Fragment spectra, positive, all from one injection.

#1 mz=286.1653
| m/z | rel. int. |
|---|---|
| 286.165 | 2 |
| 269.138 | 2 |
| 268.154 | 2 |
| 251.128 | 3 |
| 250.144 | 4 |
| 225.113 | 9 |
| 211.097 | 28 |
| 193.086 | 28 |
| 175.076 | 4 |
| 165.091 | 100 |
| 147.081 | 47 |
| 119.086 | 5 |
Ion formula C14H24NO5+; adduct and structure open. (p = 1.00). Retention time: 5.0 min.
Peak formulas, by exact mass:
119.086 = C9H11+
147.081 = C10H11O+
165.091 = C10H13O2+
193.086 = C11H13O3+ (C3H11NO2 lost)
211.097 = C11H15O4+ (C3H9NO lost)
225.113 = C12H17O4+ (C2H7NO lost)
286.165 = precursor

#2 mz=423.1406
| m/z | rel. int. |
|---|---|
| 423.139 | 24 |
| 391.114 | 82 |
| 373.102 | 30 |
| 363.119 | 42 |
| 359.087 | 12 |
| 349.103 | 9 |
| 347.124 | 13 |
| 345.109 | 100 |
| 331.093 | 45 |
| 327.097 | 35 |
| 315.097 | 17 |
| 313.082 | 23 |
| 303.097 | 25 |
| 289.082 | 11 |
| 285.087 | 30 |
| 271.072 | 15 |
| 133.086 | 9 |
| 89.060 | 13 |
C19H23N2O9+; most likely C19H22N2O9 as [M+H]+. No structure assigned. (p = 0.75). Retention time: 5.1 min.
Peak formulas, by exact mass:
89.060 = C4H9O2+
133.086 = C6H13O3+
271.072 = C14H11N2O4+
285.087 = C15H13N2O4+
289.082 = C14H13N2O5+
303.097 = C15H15N2O5+
313.082 = C16H13N2O5+
315.097 = C16H15N2O5+
327.097 = C17H15N2O5+ (C2H8O4 lost)
331.093 = C16H15N2O6+ (C3H8O3 lost)
345.109 = C17H17N2O6+ (C2H6O3 lost)
347.124 = C17H19N2O6+ (C2H4O3 lost)
349.103 = C16H17N2O7+ (C3H6O2 lost)
359.087 = C17H15N2O7+ (C2H8O2 lost)
363.119 = C17H19N2O7+ (C2H4O2 lost)
391.114 = C18H19N2O8+ (CH4O lost)
423.139 = precursor

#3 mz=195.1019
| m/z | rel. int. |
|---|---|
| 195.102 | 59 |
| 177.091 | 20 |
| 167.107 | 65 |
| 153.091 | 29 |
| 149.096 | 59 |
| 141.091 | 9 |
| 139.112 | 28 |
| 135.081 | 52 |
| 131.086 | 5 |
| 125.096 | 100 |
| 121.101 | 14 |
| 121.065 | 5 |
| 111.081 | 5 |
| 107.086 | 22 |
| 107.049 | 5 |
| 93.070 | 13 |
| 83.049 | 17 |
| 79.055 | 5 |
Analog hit: a known compound | CC1(C)C2CCC1(C(=O)O)C(=O)C2 | [M+H-H2O]+ | delta +30.0106 | +CH2O. Ion formula C11H15O3+. The scaffold is a hypothesis. Retention time: 5.1 min.
Peak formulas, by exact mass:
79.055 = C6H7+
83.049 = C5H7O+
93.070 = C7H9+
107.049 = C7H7O+ (C4H8O2 lost)
107.086 = C8H11+ (C3H4O3 lost)
111.081 = C7H11O+ (C4H4O2 lost)
121.065 = C8H9O+ (C3H6O2 lost)
121.101 = C9H13+ (C2H2O3 lost)
125.096 = C8H13O+ (C3H2O2 lost)
135.081 = C9H11O+ (C2H4O2 lost)
139.112 = C9H15O+ (C2O2 lost)
149.096 = C10H13O+ (CH2O2 lost)
153.091 = C9H13O2+ (C2H2O lost)
167.107 = C10H15O2+ (CO lost)
177.091 = C11H13O2+ (H2O lost)
195.102 = precursor

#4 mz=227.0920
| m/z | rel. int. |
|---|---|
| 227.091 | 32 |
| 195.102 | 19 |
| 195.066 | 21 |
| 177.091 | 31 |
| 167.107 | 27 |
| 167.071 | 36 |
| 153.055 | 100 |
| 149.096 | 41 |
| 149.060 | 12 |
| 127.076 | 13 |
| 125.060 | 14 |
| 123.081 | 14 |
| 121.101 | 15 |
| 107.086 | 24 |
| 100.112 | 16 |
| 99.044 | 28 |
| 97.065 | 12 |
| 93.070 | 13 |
C11H15O5+; most likely C11H14O5 as [M+H]+. No structure assigned. (p = 0.78). Retention time: 5.2 min.
Peak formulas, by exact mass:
93.070 = C7H9+
97.065 = C6H9O+
99.044 = C5H7O2+
107.086 = C8H11+
121.101 = C9H13+
123.081 = C8H11O+
125.060 = C7H9O2+
127.076 = C7H11O2+
149.060 = C9H9O2+ (C2H6O3 lost)
149.096 = C10H13O+ (CH2O4 lost)
153.055 = C8H9O3+ (C3H6O2 lost)
167.071 = C9H11O3+ (C2H4O2 lost)
195.066 = C10H11O4+ (CH4O lost)
227.091 = precursor

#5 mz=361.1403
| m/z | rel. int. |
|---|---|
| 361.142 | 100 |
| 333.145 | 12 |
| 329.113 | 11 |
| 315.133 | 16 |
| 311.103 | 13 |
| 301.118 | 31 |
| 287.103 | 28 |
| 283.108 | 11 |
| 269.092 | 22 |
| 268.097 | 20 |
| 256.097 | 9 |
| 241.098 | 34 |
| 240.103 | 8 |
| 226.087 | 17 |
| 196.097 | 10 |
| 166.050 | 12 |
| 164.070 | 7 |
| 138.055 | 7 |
Ion formula C18H21N2O6+; adduct and structure open. (p = 0.99). Retention time: 5.2 min.
Peak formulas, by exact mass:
138.055 = C7H8NO2+
164.070 = C9H10NO2+
166.050 = C8H8NO3+
196.097 = C10H14NO3+
226.087 = C14H12NO2+
240.103 = C15H14NO2+
241.098 = C14H13N2O2+
256.097 = C15H14NO3+
268.097 = C16H14NO3+ (C2H7NO3 lost)
269.092 = C15H13N2O3+ (C3H8O3 lost)
283.108 = C16H15N2O3+ (C2H6O3 lost)
287.103 = C15H15N2O4+ (C3H6O2 lost)
301.118 = C16H17N2O4+ (C2H4O2 lost)
311.103 = C17H15N2O4+ (CH6O2 lost)
329.113 = C17H17N2O5+ (CH4O lost)
333.145 = C17H21N2O5+ (CO lost)
361.142 = precursor

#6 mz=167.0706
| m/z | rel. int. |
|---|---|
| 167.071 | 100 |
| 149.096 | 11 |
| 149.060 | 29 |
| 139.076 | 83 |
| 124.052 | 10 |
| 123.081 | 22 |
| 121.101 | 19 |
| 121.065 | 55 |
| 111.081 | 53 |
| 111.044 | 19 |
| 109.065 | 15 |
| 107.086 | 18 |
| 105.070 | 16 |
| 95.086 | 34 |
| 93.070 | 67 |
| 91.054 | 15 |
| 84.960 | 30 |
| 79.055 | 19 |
Ion formula C9H11O3+; adduct and structure open. (p = 1.00) Possibly an in-source product of scan 4. Retention time: 5.2 min.
Peak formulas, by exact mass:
79.055 = C6H7+ (C3H4O3 lost)
91.054 = C7H7+ (C2H4O3 lost)
93.070 = C7H9+ (C2H2O3 lost)
95.086 = C7H11+ (C2O3 lost)
105.070 = C8H9+ (CH2O3 lost)
109.065 = C7H9O+ (C2H2O2 lost)
111.044 = C6H7O2+ (C3H4O lost)
111.081 = C7H11O+ (C2O2 lost)
121.065 = C8H9O+ (CH2O2 lost)
123.081 = C8H11O+ (CO2 lost)
124.052 = C7H8O2+•
139.076 = C8H11O2+ (CO lost)
149.060 = C9H9O2+ (H2O lost)
167.071 = precursor

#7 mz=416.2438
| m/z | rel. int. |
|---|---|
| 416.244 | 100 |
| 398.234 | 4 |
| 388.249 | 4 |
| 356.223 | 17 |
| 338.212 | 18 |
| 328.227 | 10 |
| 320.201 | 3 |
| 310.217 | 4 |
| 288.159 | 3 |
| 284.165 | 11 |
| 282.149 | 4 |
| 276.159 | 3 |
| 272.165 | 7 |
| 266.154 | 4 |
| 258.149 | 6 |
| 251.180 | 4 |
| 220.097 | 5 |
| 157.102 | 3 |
Ion formula C24H34NO5+; adduct and structure open. (p = 1.00). Retention time: 5.3 min.
Peak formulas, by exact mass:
157.102 = C12H13+
220.097 = C12H14NO3+
251.180 = C19H23+
258.149 = C16H20NO2+
266.154 = C18H20NO+
272.165 = C17H22NO2+
276.159 = C16H22NO3+
282.149 = C18H20NO2+
284.165 = C18H22NO2+
288.159 = C17H22NO3+
310.217 = C21H28NO+
320.201 = C22H26NO+ (C2H8O4 lost)
328.227 = C21H30NO2+ (C3H4O3 lost)
338.212 = C22H28NO2+ (C2H6O3 lost)
356.223 = C22H30NO3+ (C2H4O2 lost)
388.249 = C23H34NO4+ (CO lost)
398.234 = C24H32NO4+ (H2O lost)
416.244 = precursor

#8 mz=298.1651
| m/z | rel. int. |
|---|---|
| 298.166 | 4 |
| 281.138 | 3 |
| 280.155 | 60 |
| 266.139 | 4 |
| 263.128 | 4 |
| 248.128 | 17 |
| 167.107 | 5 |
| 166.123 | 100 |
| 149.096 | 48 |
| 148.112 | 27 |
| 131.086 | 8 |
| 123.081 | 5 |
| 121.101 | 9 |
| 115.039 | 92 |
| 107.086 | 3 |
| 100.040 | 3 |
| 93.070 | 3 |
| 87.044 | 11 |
Ion formula C15H24NO5+; adduct and structure open. (p = 0.99). Retention time: 5.3 min.
Peak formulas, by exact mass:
87.044 = C4H7O2+
115.039 = C5H7O3+
121.101 = C9H13+
123.081 = C8H11O+
148.112 = C10H14N+
149.096 = C10H13O+
166.123 = C10H16NO+
167.107 = C10H15O2+
248.128 = C14H18NO3+ (CH6O2 lost)
280.155 = C15H22NO4+ (H2O lost)
298.166 = precursor

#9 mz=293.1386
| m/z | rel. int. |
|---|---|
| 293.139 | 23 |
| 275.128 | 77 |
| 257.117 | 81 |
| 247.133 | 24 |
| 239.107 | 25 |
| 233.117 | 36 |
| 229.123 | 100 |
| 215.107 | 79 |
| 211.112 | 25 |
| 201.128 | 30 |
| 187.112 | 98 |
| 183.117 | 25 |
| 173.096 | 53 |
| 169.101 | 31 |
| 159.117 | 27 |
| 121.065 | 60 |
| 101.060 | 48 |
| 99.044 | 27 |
Formula C16H20O5 ([M+H]+), rings plus double bonds: 7. No structure assigned. Retention time: 5.3 min.
Peak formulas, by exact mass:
99.044 = C5H7O2+
101.060 = C5H9O2+
121.065 = C8H9O+
159.117 = C12H15+
169.101 = C13H13+
173.096 = C12H13O+
183.117 = C14H15+
187.112 = C13H15O+
201.128 = C14H17O+ (C2H4O4 lost)
211.112 = C15H15O+ (CH6O4 lost)
215.107 = C14H15O2+ (C2H6O3 lost)
229.123 = C15H17O2+ (CH2O2 + H2O lost)
233.117 = C14H17O3+ (C2H4O2 lost)
239.107 = C16H15O2+ (3 H2O lost)
247.133 = C15H19O3+ (CH2O2 lost)
257.117 = C16H17O3+ (2 H2O lost)
275.128 = C16H19O4+ (H2O lost)
293.139 = precursor

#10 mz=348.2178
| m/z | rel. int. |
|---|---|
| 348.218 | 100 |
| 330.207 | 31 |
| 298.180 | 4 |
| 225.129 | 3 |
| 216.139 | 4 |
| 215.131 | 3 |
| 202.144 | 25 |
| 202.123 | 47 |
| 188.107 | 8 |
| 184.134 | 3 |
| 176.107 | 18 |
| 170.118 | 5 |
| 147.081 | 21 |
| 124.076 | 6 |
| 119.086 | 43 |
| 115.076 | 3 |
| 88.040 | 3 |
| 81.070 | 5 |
C20H30NO4+; most likely C20H29NO4 as [M+H]+. No structure assigned. (p = 0.86). Retention time: 5.3 min.
Peak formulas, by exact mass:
81.070 = C6H9+
88.040 = C3H6NO2+
115.076 = C6H11O2+
119.086 = C9H11+
124.076 = C7H10NO+
147.081 = C10H11O+
170.118 = C9H16NO2+
176.107 = C11H14NO+
184.134 = C10H18NO2+
188.107 = C12H14NO+
202.123 = C13H16NO+
202.144 = C10H20NO3+
216.139 = C14H18NO+
298.180 = C19H24NO2+ (CH6O2 lost)
330.207 = C20H28NO3+ (H2O lost)
348.218 = precursor

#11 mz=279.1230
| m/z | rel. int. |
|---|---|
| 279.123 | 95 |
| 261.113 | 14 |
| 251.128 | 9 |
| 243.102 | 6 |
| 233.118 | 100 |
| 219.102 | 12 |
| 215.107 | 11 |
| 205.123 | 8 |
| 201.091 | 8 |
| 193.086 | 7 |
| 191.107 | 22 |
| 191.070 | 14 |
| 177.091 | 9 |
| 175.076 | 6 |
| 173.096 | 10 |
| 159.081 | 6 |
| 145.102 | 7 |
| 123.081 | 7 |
Ion formula C15H19O5+; adduct and structure open. (p = 1.00). Retention time: 5.3 min.
Peak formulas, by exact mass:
123.081 = C8H11O+
159.081 = C11H11O+
173.096 = C12H13O+
175.076 = C11H11O2+
177.091 = C11H13O2+
191.070 = C11H11O3+ (C4H8O2 lost)
191.107 = C12H15O2+ (C3H4O3 lost)
193.086 = C11H13O3+ (C4H6O2 lost)
201.091 = C13H13O2+ (C2H6O3 lost)
205.123 = C13H17O2+ (C2H2O3 lost)
215.107 = C14H15O2+ (CH2O2 + H2O lost)
219.102 = C13H15O3+ (C2H4O2 lost)
233.118 = C14H17O3+ (CH2O2 lost)
243.102 = C15H15O3+ (2 H2O lost)
251.128 = C14H19O4+ (CO lost)
261.113 = C15H17O4+ (H2O lost)
279.123 = precursor

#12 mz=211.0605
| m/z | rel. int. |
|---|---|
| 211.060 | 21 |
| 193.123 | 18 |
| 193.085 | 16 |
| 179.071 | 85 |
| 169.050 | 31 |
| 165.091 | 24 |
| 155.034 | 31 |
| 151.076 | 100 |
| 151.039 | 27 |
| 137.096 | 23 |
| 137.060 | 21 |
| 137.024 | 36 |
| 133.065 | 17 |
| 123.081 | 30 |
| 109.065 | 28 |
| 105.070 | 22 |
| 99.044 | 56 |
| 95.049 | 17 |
Ion formula C10H11O5+; adduct and structure open. (p = 0.99). Retention time: 5.3 min.
Peak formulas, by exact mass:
95.049 = C6H7O+
99.044 = C5H7O2+
105.070 = C8H9+
109.065 = C7H9O+
123.081 = C8H11O+ (C2O4 lost)
133.065 = C9H9O+ (CH2O4 lost)
137.024 = C7H5O3+ (C3H6O2 lost)
137.060 = C8H9O2+ (C2H2O3 lost)
151.039 = C8H7O3+ (C2H4O2 lost)
155.034 = C7H7O4+ (C3H4O lost)
169.050 = C8H9O4+ (C2H2O lost)
211.060 = precursor

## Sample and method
Source given for the study: environmental samples
Acquired on: Q Exactive
Study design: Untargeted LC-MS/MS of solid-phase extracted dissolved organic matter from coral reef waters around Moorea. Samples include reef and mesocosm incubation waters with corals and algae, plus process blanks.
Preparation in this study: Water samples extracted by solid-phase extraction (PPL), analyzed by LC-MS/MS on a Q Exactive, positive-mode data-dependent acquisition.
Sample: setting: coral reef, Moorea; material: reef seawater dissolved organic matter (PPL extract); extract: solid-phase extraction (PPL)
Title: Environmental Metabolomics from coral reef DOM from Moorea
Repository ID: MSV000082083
